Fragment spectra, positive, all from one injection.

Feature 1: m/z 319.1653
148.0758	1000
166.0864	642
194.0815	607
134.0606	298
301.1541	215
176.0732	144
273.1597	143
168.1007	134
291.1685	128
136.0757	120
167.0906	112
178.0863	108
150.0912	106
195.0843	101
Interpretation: Likely formula C17H22N2O4 ([M+H]+, ion C17H23N2O4+). (p = 0.84). Eluted at 2.8 min.
Assigned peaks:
- 134.0606 = C8H8NO+
- 136.0757 = C8H10NO+
- 148.0758 = C9H10NO+
- 150.0912 = C9H12NO+
- 166.0864 = C9H12NO2+
- 178.0863 = C10H12NO2+
- 194.0815 = C10H12NO3+
- 273.1597 = C16H21N2O2+
- 301.1541 = C17H21N2O3+

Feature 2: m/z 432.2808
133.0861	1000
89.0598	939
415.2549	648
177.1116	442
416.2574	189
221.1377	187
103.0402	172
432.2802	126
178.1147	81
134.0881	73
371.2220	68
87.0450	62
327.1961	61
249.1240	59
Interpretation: Nonaethylene glycol, OCCOCCOCCOCCOCCOCCOCCOCCOCCO or a close isomer (C18H38O10, [M+NH4]+). Likely class: Organooxygen compounds. (p = 0.90). Eluted at 2.5 min.
Assigned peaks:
- 87.0450 = C4H7O2+
- 89.0598 = C4H9O2+
- 133.0861 = C6H13O3+
- 177.1116 = C8H17O4+
- 221.1377 = C10H21O5+
- 415.2549 = C18H39O10+
- 432.2802 = C18H42NO10+ (precursor)
Chance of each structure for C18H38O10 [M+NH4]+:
- 42% Nonaethylene glycol, OCCOCCOCCOCCOCCOCCOCCOCCOCCO
- 58% none of these

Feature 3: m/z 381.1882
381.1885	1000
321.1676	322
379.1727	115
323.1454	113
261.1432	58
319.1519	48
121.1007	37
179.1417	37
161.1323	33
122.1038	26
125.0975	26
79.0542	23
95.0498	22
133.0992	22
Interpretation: Likely formula C18H30O7 ([M+Na]+, ion C18H30NaO7+). Likely class: Carboxylic acids and derivatives. (p = 0.94). Eluted at 3.4 min.
Assigned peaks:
- 79.0542 = C6H7+
- 95.0498 = C6H7O+
- 121.1007 = C9H13+
- 161.1323 = C12H17+
- 179.1417 = C10H20NaO+
- 319.1519 = C16H24NaO5+
- 321.1676 = C16H26NaO5+
- 381.1885 = C18H30NaO7+ (precursor)
Chance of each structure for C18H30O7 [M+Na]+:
- 18% 2-[6-(2,4-diacetyloxybutyl)-3-methyloxan-2-yl]ethyl acetate, CC(=O)OCCC(CC1CCC(C)C(CCOC(C)=O)O1)OC(C)=O
- 82% none of these

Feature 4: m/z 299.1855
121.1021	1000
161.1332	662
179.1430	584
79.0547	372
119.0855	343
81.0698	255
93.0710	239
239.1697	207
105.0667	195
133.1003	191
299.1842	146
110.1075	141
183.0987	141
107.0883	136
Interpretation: Composition C16H27O5+; not identified further. (p = 0.93). Eluted at 3.4 min.
Assigned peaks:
- 79.0547 = C6H7+
- 81.0698 = C6H9+
- 119.0855 = C9H11+
- 121.1021 = C9H13+
- 161.1332 = C12H17+
- 179.1430 = C12H19O+
Chance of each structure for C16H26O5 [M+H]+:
- 15% CC(=O)OCCCC(=O)C1(C)CC(OC(C)=O)CC1(C)C
- 11% COC1OC(OC(C)=O)C23OCCC2C(C)CCC3C1C
- 7% CC(=O)OCCCC12OC1(C)CC(OC(C)=O)CC2(C)C
- 67% none of these

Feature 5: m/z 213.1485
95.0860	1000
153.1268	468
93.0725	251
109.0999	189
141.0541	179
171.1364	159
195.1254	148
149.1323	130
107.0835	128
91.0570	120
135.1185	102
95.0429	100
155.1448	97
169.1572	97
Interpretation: Composition C12H21O3+; not identified further. (p = 0.99). Eluted at 3.2 min.
Assigned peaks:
- 95.0860 = C7H11+
- 141.0541 = C7H9O3+
- 149.1323 = C11H17+
- 153.1268 = C10H17O+
Chance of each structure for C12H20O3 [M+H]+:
- 11% 2-Acetoxy-1,8-cineole, (+)-endo-, CC(=O)OC1CC2CCC1(C)OC2(C)C
- 8% CC(=O)OC1CC2(C)CCC1C(C)(C)O2
- 5% 2-hexyl-3,3a,4,6a-tetrahydro-2H-furo[2,3-b]furan-5-one, CCCCCCC1CC2CC(=O)OC2O1
- 5% CC(=O)OC1CC2(C(C)C)CCC1(C)O2
- 71% none of these

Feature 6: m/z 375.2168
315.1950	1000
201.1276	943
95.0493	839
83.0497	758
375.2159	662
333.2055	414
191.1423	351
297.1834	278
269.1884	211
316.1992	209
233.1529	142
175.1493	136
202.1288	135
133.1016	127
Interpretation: Composition C22H31O5+; not identified further. Likely class: Prenol lipids. (p = 1.00). Eluted at 3.9 min.
Assigned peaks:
- 83.0497 = C5H7O+
- 95.0493 = C6H7O+
- 133.1016 = C10H13+
- 175.1493 = C13H19+
- 201.1276 = C14H17O+
- 233.1529 = C15H21O2+
- 315.1950 = C20H27O3+
- 333.2055 = C20H29O4+
- 375.2159 = C22H31O5+ (precursor)

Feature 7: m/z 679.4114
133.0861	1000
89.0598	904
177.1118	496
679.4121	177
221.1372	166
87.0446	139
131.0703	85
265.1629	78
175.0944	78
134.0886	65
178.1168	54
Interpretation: Composition C30H63O16+; not identified further. Likely class: Organooxygen compounds. (p = 0.98). Eluted at 2.7 min.
Assigned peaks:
- 87.0446 = C4H7O2+
- 89.0598 = C4H9O2+
- 131.0703 = C6H11O3+
- 133.0861 = C6H13O3+
- 177.1118 = C8H17O4+
- 679.4121 = C30H63O16+ (precursor)

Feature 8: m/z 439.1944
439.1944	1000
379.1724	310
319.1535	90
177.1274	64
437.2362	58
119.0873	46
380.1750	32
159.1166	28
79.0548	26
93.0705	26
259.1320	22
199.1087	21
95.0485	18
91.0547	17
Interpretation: Likely formula C20H32O9 ([M+Na]+, ion C20H32NaO9+). (p = 0.94). Eluted at 3.3 min.
Assigned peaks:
- 79.0548 = C6H7+
- 91.0547 = C7H7+
- 93.0705 = C7H9+
- 95.0485 = C6H7O+
- 159.1166 = C12H15+
- 177.1274 = C12H17O+
- 199.1087 = C12H16NaO+
- 259.1320 = C14H20NaO3+
- 319.1535 = C18H23O5+
- 379.1724 = C18H28NaO7+
- 439.1944 = C20H32NaO9+ (precursor)

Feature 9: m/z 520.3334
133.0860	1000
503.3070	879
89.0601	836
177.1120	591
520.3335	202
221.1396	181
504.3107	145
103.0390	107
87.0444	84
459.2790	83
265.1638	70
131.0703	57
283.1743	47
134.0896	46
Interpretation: Level 3: C22H46O12 | [M+NH4]+ | undecaethylene glycol or isomer | OCCOCCOCCOCCOCCOCCOCCOCCOCCOCCOCCO. (Organic oxygen compounds / Organooxygen compounds). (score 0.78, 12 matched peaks). Eluted at 2.6 min.
Assigned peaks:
- 87.0444 = C4H7O2+
- 89.0601 = C4H9O2+
- 131.0703 = C6H11O3+
- 133.0860 = C6H13O3+
- 177.1120 = C8H17O4+
- 221.1396 = C10H21O5+
- 503.3070 = C22H47O12+
- 520.3335 = C22H50NO12+ (precursor)

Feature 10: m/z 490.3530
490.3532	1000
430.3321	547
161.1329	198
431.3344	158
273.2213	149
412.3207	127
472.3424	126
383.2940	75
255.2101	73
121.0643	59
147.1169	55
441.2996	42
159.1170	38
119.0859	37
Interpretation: Composition C29H48NO5+; not identified further. Likely class: Steroids and steroid derivatives. (p = 1.00). Eluted at 3.5 min.
Assigned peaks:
- 119.0859 = C9H11+
- 121.0643 = C8H9O+
- 147.1169 = C11H15+
- 159.1170 = C12H15+
- 161.1329 = C12H17+
- 255.2101 = C19H27+
- 273.2213 = C19H29O+
- 383.2940 = C26H39O2+
- 412.3207 = C27H42NO2+
- 430.3321 = C27H44NO3+
- 441.2996 = C28H41O4+
- 472.3424 = C29H46NO4+
- 490.3532 = C29H48NO5+ (precursor)

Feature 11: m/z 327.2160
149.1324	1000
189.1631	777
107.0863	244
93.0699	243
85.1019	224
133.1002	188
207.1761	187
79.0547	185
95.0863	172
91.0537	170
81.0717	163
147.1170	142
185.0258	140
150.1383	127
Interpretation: Likely formula C18H30O5 ([M+H]+, ion C18H31O5+). (p = 0.92). Eluted at 4.0 min.
Assigned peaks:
- 79.0547 = C6H7+
- 85.1019 = C6H13+
- 91.0537 = C7H7+
- 93.0699 = C7H9+
- 95.0863 = C7H11+
- 107.0863 = C8H11+
- 147.1170 = C11H15+
- 149.1324 = C11H17+
- 189.1631 = C14H21+

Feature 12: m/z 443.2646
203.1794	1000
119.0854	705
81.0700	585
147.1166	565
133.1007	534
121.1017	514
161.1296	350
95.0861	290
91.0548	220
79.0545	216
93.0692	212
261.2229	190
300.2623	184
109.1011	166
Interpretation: Likely formula C23H38O8 ([M+H]+, ion C23H39O8+). (p = 0.90). Eluted at 4.4 min.
Assigned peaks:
- 79.0545 = C6H7+
- 81.0700 = C6H9+
- 91.0548 = C7H7+
- 93.0692 = C7H9+
- 95.0861 = C7H11+
- 109.1011 = C8H13+
- 119.0854 = C9H11+
- 121.1017 = C9H13+
- 133.1007 = C10H13+
- 147.1166 = C11H15+
- 203.1794 = C15H23+

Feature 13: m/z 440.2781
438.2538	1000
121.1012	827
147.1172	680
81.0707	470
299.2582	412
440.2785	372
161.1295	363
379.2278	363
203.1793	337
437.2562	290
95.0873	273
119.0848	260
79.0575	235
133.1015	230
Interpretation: LPE 15:0, C20H42NO7P, [M+H]+; lysophosphatidylethanolamine by its class-specific fragments. Branching and the place of the chain on the backbone are not determined. Eluted at 4.4 min.
Assigned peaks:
- 81.0707 = C6H9+
- 119.0848 = C9H11+
- 121.1012 = C9H13+
- 133.1015 = C10H13+
- 147.1172 = C11H15+
- 203.1793 = C15H23+
- 299.2582 = C18H35O3+
- 440.2785 = C20H43NO7P+ (precursor)

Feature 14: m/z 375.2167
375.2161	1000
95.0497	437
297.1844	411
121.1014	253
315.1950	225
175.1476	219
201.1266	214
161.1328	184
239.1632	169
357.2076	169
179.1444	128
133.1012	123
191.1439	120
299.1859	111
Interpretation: Composition C22H31O5+; not identified further. (p = 0.99). Eluted at 3.4 min.
Assigned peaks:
- 95.0497 = C6H7O+
- 121.1014 = C9H13+
- 133.1012 = C10H13+
- 161.1328 = C12H17+
- 175.1476 = C13H19+
- 191.1439 = C13H19O+
- 297.1844 = C20H25O2+
- 299.1859 = C16H27O5+
- 315.1950 = C20H27O3+
- 357.2076 = C22H29O4+
- 375.2161 = C22H31O5+ (precursor)

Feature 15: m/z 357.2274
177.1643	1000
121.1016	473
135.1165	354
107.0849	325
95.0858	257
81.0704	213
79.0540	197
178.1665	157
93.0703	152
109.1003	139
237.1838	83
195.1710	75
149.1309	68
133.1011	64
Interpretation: Likely formula C19H32O6 ([M+H]+, ion C19H33O6+). (p = 0.97). Eluted at 4.3 min.
Assigned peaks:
- 79.0540 = C6H7+
- 81.0704 = C6H9+
- 93.0703 = C7H9+
- 95.0858 = C7H11+
- 107.0849 = C8H11+
- 121.1016 = C9H13+
- 133.1011 = C10H13+
- 135.1165 = C10H15+
- 177.1643 = C13H21+

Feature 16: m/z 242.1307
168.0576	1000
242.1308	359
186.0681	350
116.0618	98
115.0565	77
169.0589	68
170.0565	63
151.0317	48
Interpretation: threo-Dihydrobupropion, CC(NC(C)(C)C)C(O)c1cccc(Cl)c1; C13H20ClNO, [M+H]+. No standard was run. (p = 0.96). Eluted at 2.9 min.
Assigned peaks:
- 168.0576 = C9H11ClN+
- 186.0681 = C9H13ClNO+ (*NC(C)C(O)c1cccc(Cl)c1)
- 242.1308 = C13H21ClNO+ (precursor)
Chance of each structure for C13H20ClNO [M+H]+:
- 96% threo-Dihydrobupropion, CC(NC(C)(C)C)C(O)c1cccc(Cl)c1
- 4% none of these

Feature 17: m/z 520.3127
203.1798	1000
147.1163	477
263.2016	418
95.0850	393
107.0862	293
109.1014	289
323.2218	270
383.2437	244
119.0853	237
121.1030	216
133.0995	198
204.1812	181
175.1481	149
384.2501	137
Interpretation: Likely formula C25H42O10 ([M+NH4]+, ion C25H46NO10+). (p = 0.92). Eluted at 4.4 min.
Assigned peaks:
- 95.0850 = C7H11+
- 107.0862 = C8H11+
- 109.1014 = C8H13+
- 119.0853 = C9H11+
- 147.1163 = C11H15+
- 175.1481 = C13H19+
- 203.1798 = C15H23+
- 263.2016 = C17H27O2+
- 323.2218 = C19H31O4+
- 383.2437 = C21H35O6+
- 384.2501 = C21H36O6+•

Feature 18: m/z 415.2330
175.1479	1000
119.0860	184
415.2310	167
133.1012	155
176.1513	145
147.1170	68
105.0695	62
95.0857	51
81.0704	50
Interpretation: Likely formula C21H34O8 ([M+H]+, ion C21H35O8+). (p = 0.90). Eluted at 4.0 min.
Assigned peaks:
- 81.0704 = C6H9+
- 95.0857 = C7H11+
- 105.0695 = C8H9+
- 119.0860 = C9H11+
- 133.1012 = C10H13+
- 147.1170 = C11H15+
- 175.1479 = C13H19+
- 415.2310 = C21H35O8+ (precursor)
Chance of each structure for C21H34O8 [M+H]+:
- 11% CC(=O)OC(C)C=CC1=C(C)CC(OC2OC(CO)C(O)C(O)C2O)CC1(C)C (in silico)
- 89% none of these

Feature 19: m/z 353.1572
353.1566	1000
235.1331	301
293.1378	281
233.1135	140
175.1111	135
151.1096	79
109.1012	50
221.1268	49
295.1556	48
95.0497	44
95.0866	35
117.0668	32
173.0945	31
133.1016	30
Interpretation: Likely formula C16H26O7 ([M+Na]+, ion C16H26NaO7+). (p = 0.95). Eluted at 3.2 min.
Assigned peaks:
- 95.0497 = C6H7O+
- 95.0866 = C7H11+
- 109.1012 = C8H13+
- 133.1016 = C10H13+
- 151.1096 = C8H16NaO+
- 173.0945 = C10H14NaO+
- 175.1111 = C12H15O+
- 235.1331 = C14H19O3+
- 293.1378 = C16H21O5+
- 295.1556 = C16H23O5+
- 353.1566 = C16H26NaO7+ (precursor)

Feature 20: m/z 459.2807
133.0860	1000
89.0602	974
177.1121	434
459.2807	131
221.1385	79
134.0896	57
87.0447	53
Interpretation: C20H42O11, seen as [M+H]+. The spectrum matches decaethylene glycol, OCCOCCOCCOCCOCCOCCOCCOCCOCCOCCO (MSI level 2). Eluted at 2.5 min.
Assigned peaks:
- 87.0447 = C4H7O2+
- 89.0602 = C4H9O2+ (*CCOCCO)
- 133.0860 = C6H13O3+ (*CCOCCOCCO)
- 177.1121 = C8H17O4+ (*CCOCCOCCOCCO)
- 221.1385 = C10H21O5+ (*CCOCCOCCOCCOCCO)
- 459.2807 = C20H43O11+ (precursor)

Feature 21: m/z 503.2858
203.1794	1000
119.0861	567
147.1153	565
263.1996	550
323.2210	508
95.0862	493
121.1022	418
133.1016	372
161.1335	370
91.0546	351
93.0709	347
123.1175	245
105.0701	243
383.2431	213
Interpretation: Composition C25H43O10+; not identified further. This ion alone may not settle the call. (p = 0.92). Eluted at 4.4 min.
Assigned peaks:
- 91.0546 = C7H7+
- 93.0709 = C7H9+
- 95.0862 = C7H11+
- 105.0701 = C8H9+
- 119.0861 = C9H11+
- 121.1022 = C9H13+
- 123.1175 = C9H15+
- 133.1016 = C10H13+
- 161.1335 = C12H17+
- 203.1794 = C15H23+
- 323.2210 = C19H31O4+
- 383.2431 = C21H35O6+

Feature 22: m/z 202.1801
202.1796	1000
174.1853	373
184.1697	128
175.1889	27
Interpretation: Likely formula C11H23NO2 ([M+H]+, ion C11H24NO2+). (p = 0.97). Eluted at 3.3 min.
Assigned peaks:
- 174.1853 = C10H24NO+
- 184.1697 = C11H22NO+
- 202.1796 = C11H24NO2+ (precursor)
Chance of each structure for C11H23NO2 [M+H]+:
- 18% CCCCCCCCN(C=O)CCO (in silico)
- 82% none of these

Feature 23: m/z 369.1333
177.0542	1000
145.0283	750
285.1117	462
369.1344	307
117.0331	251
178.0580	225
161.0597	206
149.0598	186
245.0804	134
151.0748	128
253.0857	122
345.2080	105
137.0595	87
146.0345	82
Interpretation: C21H20O6, seen as [M+H]+. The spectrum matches curcumin, COc1cc(C=CC(=O)CC(=O)C=Cc2ccc(O)c(OC)c2)ccc1O (MSI level 2). The spectrum does not separate it from COc1cc(C=CC(=O)C=C(O)C=Cc2ccc(O)c(OC)c2)ccc1O. Eluted at 4.0 min.
Assigned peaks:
- 117.0331 = C8H5O+
- 137.0595 = C8H9O2+
- 145.0283 = C9H5O2+
- 149.0598 = C9H9O2+
- 151.0748 = C9H11O2+
- 161.0597 = C10H9O2+
- 177.0542 = C10H9O3+
- 245.0804 = C14H13O4+
- 253.0857 = C16H13O3+
- 285.1117 = C17H17O4+
- 369.1344 = C21H21O6+ (precursor)

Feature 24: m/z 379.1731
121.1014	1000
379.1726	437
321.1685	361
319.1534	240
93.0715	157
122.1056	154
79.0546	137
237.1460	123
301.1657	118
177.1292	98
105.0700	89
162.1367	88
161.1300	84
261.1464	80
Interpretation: Likely formula C18H28O7 ([M+Na]+, ion C18H28NaO7+). Likely class: Carboxylic acids and derivatives. (p = 0.94). Eluted at 3.4 min.
Assigned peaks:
- 79.0546 = C6H7+
- 105.0700 = C8H9+
- 121.1014 = C9H13+
- 237.1460 = C12H22NaO3+
- 261.1464 = C14H22NaO3+
- 301.1657 = C15H25O6+
- 321.1685 = C16H26NaO5+
- 379.1726 = C18H28NaO7+ (precursor)

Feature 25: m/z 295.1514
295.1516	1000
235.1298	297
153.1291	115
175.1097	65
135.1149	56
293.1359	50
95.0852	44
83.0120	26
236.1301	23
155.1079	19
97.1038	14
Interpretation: Likely formula C14H24O5 ([M+Na]+, ion C14H24NaO5+). (p = 0.90). Eluted at 3.2 min.
Assigned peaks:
- 83.0120 = C4H3O2+
- 95.0852 = C7H11+
- 175.1097 = C10H16NaO+
- 235.1298 = C12H20NaO3+
- 295.1516 = C14H24NaO5+ (precursor)
Chance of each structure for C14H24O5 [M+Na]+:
- 32% CC(=O)OC1CC(C(C)(C)O)C(OC(C)=O)CC1C
- 5% CC(=O)OCC(C)C1OCC(OC(C)=O)C(C)C1C
- 5% CCC1(C(C)C)OC(OC(C)=O)C(OC(C)=O)C1C
- 4% [(3R,4S)-2-acetyloxy-4,5,5-triethyloxolan-3-yl] acetate, CCC1C(OC(C)=O)C(OC(C)=O)OC1(CC)CC
- 54% none of these

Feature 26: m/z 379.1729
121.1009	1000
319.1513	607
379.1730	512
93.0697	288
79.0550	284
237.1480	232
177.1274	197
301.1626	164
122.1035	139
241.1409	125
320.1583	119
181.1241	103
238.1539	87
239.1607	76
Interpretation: Likely formula C18H28O7 ([M+Na]+, ion C18H28NaO7+). Likely class: Carboxylic acids and derivatives. (p = 0.98). Eluted at 3.4 min.
Assigned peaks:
- 79.0550 = C6H7+
- 93.0697 = C7H9+
- 121.1009 = C9H13+
- 177.1274 = C12H17O+
- 237.1480 = C14H21O3+
- 241.1409 = C11H22NaO4+
- 319.1513 = C16H24NaO5+
- 379.1730 = C18H28NaO7+ (precursor)

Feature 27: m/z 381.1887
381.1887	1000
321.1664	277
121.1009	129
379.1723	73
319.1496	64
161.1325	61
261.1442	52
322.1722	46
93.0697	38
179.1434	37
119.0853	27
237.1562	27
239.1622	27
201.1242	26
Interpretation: Likely formula C18H30O7 ([M+Na]+, ion C18H30NaO7+). (p = 0.93). Eluted at 3.4 min.
Assigned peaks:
- 93.0697 = C7H9+
- 119.0853 = C9H11+
- 121.1009 = C9H13+
- 161.1325 = C12H17+
- 179.1434 = C12H19O+
- 239.1622 = C12H24NaO3+
- 321.1664 = C16H26NaO5+
- 381.1887 = C18H30NaO7+ (precursor)
Chance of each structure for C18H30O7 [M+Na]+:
- 15% 2-[6-(2,4-diacetyloxybutyl)-3-methyloxan-2-yl]ethyl acetate, CC(=O)OCCC(CC1CCC(C)C(CCOC(C)=O)O1)OC(C)=O
- 85% none of these

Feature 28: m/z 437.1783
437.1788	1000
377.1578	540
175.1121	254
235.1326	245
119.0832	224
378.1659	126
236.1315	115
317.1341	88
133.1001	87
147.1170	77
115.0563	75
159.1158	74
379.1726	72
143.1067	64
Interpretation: Composition C20H30NaO9+; not identified further. (p = 0.92). Eluted at 3.2 min.
Assigned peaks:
- 143.1067 = C8H15O2+
- 147.1170 = C11H15+
- 175.1121 = C12H15O+
- 235.1326 = C14H19O3+
- 377.1578 = C18H26NaO7+
- 378.1659 = C18H27NaO7+•
- 379.1726 = C18H28NaO7+
- 437.1788 = C20H30NaO9+ (precursor)

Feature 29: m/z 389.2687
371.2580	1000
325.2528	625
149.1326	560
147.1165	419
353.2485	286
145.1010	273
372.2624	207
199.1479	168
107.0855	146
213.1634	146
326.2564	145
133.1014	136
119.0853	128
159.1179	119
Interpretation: Composition C24H37O4+; not identified further. Likely class: Steroids and steroid derivatives. (p = 1.00). Eluted at 3.9 min.
Assigned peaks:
- 107.0855 = C8H11+
- 119.0853 = C9H11+
- 133.1014 = C10H13+
- 145.1010 = C11H13+
- 147.1165 = C11H15+
- 149.1326 = C11H17+
- 159.1179 = C12H15+
- 199.1479 = C15H19+
- 213.1634 = C16H21+
- 325.2528 = C23H33O+
- 353.2485 = C24H33O2+
- 371.2580 = C24H35O3+

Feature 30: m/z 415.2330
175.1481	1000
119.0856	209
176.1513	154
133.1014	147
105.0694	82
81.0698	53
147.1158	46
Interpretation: Likely formula C21H34O8 ([M+H]+, ion C21H35O8+). (p = 0.90). Eluted at 4.0 min.
Assigned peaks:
- 81.0698 = C6H9+
- 105.0694 = C8H9+
- 119.0856 = C9H11+
- 133.1014 = C10H13+
- 175.1481 = C13H19+
Chance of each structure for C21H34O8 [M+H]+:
- 11% CC(=O)OC(C)C=CC1=C(C)CC(OC2OC(CO)C(O)C(O)C2O)CC1(C)C (in silico)
- 89% none of these

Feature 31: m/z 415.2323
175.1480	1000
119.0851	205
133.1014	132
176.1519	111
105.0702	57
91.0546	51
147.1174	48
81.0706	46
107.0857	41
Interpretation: Likely formula C21H34O8 ([M+H]+, ion C21H35O8+). (p = 0.90). Eluted at 4.0 min.
Assigned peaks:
- 81.0706 = C6H9+
- 91.0546 = C7H7+
- 105.0702 = C8H9+
- 107.0857 = C8H11+
- 119.0851 = C9H11+
- 133.1014 = C10H13+
- 147.1174 = C11H15+
- 175.1480 = C13H19+
Chance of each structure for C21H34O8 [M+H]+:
- 11% CC(=O)OC(C)C=CC1=C(C)CC(OC2OC(CO)C(O)C(O)C2O)CC1(C)C (in silico)
- 89% none of these

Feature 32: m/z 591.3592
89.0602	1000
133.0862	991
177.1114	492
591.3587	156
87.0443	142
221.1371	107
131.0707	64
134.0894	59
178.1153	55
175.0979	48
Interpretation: HO-PEG13-OH, C26H54O14, [M+H]+, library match (level 2). SMILES OCCOCCOCCOCCOCCOCCOCCOCCOCCOCCOCCOCCOCCO. Eluted at 2.6 min.
Assigned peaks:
- 87.0443 = C4H7O2+
- 89.0602 = C4H9O2+ (*CCOCCO)
- 131.0707 = C6H11O3+
- 133.0862 = C6H13O3+ (*CCOCCOCCO)
- 591.3587 = C26H55O14+ (precursor)

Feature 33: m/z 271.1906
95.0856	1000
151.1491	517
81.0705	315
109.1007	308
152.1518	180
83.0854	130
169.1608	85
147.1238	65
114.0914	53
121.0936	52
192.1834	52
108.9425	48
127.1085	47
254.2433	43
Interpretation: Likely formula C15H26O4 ([M+H]+, ion C15H27O4+). (p = 0.90). Eluted at 4.4 min.
Assigned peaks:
- 81.0705 = C6H9+
- 83.0854 = C6H11+
- 95.0856 = C7H11+
- 109.1007 = C8H13+
- 151.1491 = C11H19+
Chance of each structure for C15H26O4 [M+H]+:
- 8% [(Z)-2-acetyloxyundec-5-enyl] acetate, CCCCCC=CCCC(COC(C)=O)OC(C)=O
- 4% CC(=O)OCCC1C(C)(C)CCCC1(C)OC(C)=O
- 3% CCCCCC=CCC(CCOC(C)=O)OC(C)=O (in silico)
- 85% none of these

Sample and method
Source: Homo sapiens
Acquired on: maXis
Preparation in this study: Fecal samples extracted with ethanol; C18 reversed-phase UPLC on a Bruker maXis Impact, positive-mode LC-MS/MS.
Study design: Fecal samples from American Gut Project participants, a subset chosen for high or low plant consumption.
This injection: material: feces; method: C18 RP-UPLC, Bruker maXis Impact, positive mode; extract: ethanol
Data set: AGP high/low plant consumption subset
